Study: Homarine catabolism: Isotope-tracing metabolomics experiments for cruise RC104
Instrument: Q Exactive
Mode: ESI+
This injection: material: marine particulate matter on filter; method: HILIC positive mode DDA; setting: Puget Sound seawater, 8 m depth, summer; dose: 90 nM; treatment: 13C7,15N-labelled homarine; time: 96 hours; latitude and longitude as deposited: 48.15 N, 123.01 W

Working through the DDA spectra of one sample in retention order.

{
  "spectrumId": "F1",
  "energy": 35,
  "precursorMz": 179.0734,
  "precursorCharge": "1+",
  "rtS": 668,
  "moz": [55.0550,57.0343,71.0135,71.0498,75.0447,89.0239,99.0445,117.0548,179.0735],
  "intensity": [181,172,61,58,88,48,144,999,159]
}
C7H14O3S, [M+H]+, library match (level 2). SMILES [S+](C)(C)CCC(O)CC(=O)[O-] No standard was run, so an isomer is possible. Compound class: Organic acids and derivatives > Hydroxy acids and derivatives.

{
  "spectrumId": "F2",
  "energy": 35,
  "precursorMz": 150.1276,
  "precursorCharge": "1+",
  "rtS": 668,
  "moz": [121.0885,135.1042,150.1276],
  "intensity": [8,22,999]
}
Ion formula C10H16N+; adduct and structure open. Confidence 1.00.

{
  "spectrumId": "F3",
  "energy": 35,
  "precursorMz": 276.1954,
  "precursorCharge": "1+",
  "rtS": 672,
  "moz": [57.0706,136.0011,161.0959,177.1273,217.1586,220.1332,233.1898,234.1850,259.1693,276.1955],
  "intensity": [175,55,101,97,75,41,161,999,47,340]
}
Ion formula C17H26NO2+; adduct and structure open. Confidence 0.93.
Possible structures for C17H25NO2 [M+H]+ (probability): CC(C)(C)c1cc(C2CC(=O)N2)cc(C(C)(C)C)c1O (in silico): 0.10 | 3-(3,5-ditert-butyl-2-hydroxyphenyl)prop-2-enamide, CC(C)(C)c1cc(C=CC(N)=O)c(O)c(C(C)(C)C)c1: 0.03 | other: 0.87

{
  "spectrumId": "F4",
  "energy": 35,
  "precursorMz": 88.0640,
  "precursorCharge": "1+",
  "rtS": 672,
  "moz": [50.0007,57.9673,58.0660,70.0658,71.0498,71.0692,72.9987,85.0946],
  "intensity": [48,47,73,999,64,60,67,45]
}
No confident match or formula.

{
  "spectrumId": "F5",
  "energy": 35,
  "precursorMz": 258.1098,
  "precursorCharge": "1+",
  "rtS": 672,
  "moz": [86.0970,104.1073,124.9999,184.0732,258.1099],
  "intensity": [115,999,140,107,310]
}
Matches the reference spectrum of Glycero-3-phosphocholine. Formula C8H21NO6P, ion [M]+, structure C[N+](C)(C)CCOP(=O)(O)OCC(O)CO. No standard was run, so an isomer is possible. Class: Lipids and lipid-like molecules > Glycerophospholipids.

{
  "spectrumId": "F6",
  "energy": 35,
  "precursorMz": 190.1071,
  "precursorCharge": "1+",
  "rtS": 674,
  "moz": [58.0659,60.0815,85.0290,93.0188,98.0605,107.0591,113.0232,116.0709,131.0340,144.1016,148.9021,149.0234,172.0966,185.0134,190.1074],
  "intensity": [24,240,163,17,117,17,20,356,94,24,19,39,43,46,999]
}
Assigned ions: 116.0709 C5H10NO2+, 60.0815 C3H10N+. Ion formula C8H16NO4+; adduct and structure open. Confidence 0.99.

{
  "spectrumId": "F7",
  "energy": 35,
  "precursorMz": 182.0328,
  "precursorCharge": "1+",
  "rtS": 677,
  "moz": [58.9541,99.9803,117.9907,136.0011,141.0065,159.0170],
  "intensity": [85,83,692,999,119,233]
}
No annotation.

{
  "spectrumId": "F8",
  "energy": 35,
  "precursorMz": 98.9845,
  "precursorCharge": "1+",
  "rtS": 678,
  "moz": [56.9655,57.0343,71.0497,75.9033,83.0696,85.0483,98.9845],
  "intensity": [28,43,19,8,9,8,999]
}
No confident match or formula.

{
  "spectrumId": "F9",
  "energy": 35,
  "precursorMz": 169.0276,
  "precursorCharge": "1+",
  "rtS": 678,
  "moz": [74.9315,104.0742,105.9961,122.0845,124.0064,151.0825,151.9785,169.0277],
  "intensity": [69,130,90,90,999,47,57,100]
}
C3H9N2O4S+; most likely C3H8N2O4S as [M+H]+. No structure assigned. Likely class: Carboxylic acids and derivatives. Confidence 0.96.
Possible structures for C3H8N2O4S [M+H]+ (probability): 2-amino-2-carbamoylethane-1-sulfonic acid, NC(=O)C(N)CS(=O)(=O)O: 0.43 | other: 0.57

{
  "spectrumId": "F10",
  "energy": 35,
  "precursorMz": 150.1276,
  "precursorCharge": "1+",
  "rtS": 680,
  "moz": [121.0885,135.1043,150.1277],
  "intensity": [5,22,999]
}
Ion formula C10H16N+; adduct and structure open. Confidence 1.00.

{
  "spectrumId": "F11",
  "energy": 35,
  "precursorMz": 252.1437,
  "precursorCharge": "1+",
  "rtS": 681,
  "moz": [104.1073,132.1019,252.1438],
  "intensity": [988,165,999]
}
Best ion formula, uncertain: C10H22NO6+. Confidence 0.80.

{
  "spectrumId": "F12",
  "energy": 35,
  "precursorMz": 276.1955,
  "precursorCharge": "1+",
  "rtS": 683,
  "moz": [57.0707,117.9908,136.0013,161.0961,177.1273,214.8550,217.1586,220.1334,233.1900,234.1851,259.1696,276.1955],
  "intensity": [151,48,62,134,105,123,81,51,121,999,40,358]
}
Assigned ions: 234.1851 C15H24NO+, 161.0961 C11H13O+, 57.0707 C4H9+. Ion formula C17H26NO2+; adduct and structure open. Confidence 0.93.
Possible structures for C17H25NO2 [M+H]+ (probability): CC(C)(C)c1cc(C2CC(=O)N2)cc(C(C)(C)C)c1O (in silico): 0.10 | 3-(3,5-ditert-butyl-2-hydroxyphenyl)prop-2-enamide, CC(C)(C)c1cc(C=CC(N)=O)c(O)c(C(C)(C)C)c1: 0.03 | other: 0.87

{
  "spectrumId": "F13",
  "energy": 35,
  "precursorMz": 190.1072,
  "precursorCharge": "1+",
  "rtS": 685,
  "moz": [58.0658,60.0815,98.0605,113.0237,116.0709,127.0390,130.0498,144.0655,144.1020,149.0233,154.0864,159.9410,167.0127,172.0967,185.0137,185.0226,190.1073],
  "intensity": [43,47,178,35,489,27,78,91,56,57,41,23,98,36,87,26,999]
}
Ion formula C8H16NO4+; adduct and structure open. Likely class: Carboxylic acids and derivatives. Confidence 1.00.

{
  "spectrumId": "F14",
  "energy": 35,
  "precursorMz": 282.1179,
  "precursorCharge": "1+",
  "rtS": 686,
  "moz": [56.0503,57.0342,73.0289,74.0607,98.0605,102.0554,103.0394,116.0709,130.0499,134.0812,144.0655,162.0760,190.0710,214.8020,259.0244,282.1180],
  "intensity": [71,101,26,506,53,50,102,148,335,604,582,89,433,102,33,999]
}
Fragment formulas: 190.0710 C7H12NO5+, 144.0655 C6H10NO3+, 134.0812 C5H12NO3+, 130.0499 C5H8NO3+, 116.0709 C5H10NO2+, 74.0607 C3H8NO+. Best ion formula, uncertain: C10H20NO8+. Confidence 0.51.

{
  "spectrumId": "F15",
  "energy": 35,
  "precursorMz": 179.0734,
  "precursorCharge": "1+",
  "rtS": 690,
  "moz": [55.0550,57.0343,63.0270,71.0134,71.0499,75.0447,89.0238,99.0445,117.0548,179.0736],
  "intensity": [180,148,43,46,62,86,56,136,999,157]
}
Assigned ions: 117.0548 C5H9O3+, 55.0550 C4H7+. Level 2: C7H14O3S | [M+H]+ | C[S+](C)CCC(O)CC(=O)[O-]. Compound class: Hydroxy acids and derivatives.

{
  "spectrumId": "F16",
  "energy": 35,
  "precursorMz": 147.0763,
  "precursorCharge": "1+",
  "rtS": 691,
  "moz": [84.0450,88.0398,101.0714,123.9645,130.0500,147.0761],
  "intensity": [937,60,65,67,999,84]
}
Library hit: Glutamine; C5H10N2O3; [M+H]+; C(=O)(O)C(N)CCC(N)=O. A positional isomer or stereoisomer could give the same spectrum. Class: Organic acids and derivatives > Carboxylic acids and derivatives.

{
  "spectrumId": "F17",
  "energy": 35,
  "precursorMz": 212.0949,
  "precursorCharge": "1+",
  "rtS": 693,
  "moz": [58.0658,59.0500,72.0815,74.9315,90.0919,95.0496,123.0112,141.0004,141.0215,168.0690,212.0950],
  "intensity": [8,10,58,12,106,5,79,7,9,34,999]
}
Ion formula C7H18NO4S+; adduct and structure open. Confidence 1.00.

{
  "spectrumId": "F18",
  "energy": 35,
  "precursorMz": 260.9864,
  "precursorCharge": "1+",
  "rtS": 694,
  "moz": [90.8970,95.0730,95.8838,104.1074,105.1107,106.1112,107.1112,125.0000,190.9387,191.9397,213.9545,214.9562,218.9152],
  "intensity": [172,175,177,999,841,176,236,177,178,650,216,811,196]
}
Unknown.

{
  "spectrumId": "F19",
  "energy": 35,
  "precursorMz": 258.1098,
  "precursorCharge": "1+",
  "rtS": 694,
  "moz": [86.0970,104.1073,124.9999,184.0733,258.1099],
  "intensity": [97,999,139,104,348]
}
Fragment formulas: 184.0733 C5H15NO4P+, 124.9999 C2H6O4P+, 104.1073 C5H14NO+. Putatively Glycero-3-phosphocholine (C8H21NO6P, [M]+): C[N+](C)(C)CCOP(=O)(O)OCC(O)CO No standard was run, so an isomer is possible.

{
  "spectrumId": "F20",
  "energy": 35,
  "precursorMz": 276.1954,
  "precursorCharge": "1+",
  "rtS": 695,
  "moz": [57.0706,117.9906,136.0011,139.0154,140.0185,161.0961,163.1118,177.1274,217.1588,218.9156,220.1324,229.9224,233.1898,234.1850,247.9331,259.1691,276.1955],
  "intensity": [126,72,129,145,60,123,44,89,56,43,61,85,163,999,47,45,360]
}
Fragments: 234.1850 C15H24NO+, 233.1898 C16H25O+. Ion formula C17H26NO2+; adduct and structure open. Confidence 0.93.
Possible structures for C17H25NO2 [M+H]+ (probability): CC(C)(C)c1cc(C2CC(=O)N2)cc(C(C)(C)C)c1O (in silico): 0.10 | 3-(3,5-ditert-butyl-2-hydroxyphenyl)prop-2-enamide, CC(C)(C)c1cc(C=CC(N)=O)c(O)c(C(C)(C)C)c1: 0.03 | other: 0.87

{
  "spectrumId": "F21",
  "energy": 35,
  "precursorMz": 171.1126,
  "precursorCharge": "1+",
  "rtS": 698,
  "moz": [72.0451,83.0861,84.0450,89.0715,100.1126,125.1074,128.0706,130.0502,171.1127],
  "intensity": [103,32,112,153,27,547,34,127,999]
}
Assigned ions: 125.1074 C7H13N2+, 89.0715 C3H9N2O+, 84.0450 C4H6NO+. C8H15N2O2+; most likely C8H14N2O2 as [M+H]+. No structure assigned. Likely class: Carboxylic acids and derivatives. Confidence 0.95.
Possible structures for C8H14N2O2 [M+H]+ (probability): 2-(2-cyanoethylamino)-3-methylbutanoic acid, CC(C)C(NCCC#N)C(=O)O: 0.07 | CC1=NCCCCC(C(=O)O)N1: 0.06 | other: 0.87

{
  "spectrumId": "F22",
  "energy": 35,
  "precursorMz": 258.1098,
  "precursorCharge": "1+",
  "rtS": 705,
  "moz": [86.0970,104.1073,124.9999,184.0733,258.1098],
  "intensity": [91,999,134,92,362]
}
Diagnostic: 104.1073 choline. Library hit: Glycero-3-phosphocholine; C8H21NO6P; [M]+; C[N+](C)(C)CCOP(=O)(O)OCC(O)CO. No standard was run, so an isomer is possible. Belongs to Lipids and lipid-like molecules / Glycerophospholipids.
